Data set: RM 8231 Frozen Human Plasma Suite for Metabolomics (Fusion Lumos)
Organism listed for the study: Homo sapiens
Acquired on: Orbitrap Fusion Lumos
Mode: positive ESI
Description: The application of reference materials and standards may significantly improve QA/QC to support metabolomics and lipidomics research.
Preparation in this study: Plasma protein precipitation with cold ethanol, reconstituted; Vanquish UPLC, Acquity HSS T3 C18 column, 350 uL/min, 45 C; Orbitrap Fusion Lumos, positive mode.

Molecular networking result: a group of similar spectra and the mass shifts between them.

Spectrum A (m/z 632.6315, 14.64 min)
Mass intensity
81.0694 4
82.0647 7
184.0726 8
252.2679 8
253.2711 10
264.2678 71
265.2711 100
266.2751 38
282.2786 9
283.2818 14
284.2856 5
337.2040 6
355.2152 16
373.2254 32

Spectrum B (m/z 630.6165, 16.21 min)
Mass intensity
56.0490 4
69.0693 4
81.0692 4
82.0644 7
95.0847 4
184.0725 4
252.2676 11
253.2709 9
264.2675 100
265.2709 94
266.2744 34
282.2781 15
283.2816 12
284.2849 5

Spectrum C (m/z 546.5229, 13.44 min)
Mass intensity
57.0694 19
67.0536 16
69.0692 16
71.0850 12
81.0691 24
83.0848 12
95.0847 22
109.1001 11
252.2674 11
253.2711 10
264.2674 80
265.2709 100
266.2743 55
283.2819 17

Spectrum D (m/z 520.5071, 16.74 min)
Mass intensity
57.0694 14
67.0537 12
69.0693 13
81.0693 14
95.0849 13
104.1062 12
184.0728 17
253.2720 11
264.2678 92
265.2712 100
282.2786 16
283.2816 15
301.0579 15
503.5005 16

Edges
A = B +H2 (2.0150)
A = C +C6H14 (86.1086)
B = D +C8H14 (110.1094)

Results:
A: Fragments are those of a ceramide. Mass fits Cer 18:1;O2/24:0, C42H83NO3, as [M+H-H2O]+.
B: ceramide; Cer 18:1;O2/24:1; C42H81NO3; [M+H-H2O]+.
C: Level 3: Cer 18:1;O2/18:1 | C36H69NO3 | [M+H-H2O]+.
D: Head-group and chain ions give ceramide: Cer 18:1;O2/16:0, C34H67NO3, [M+H-H2O]+.
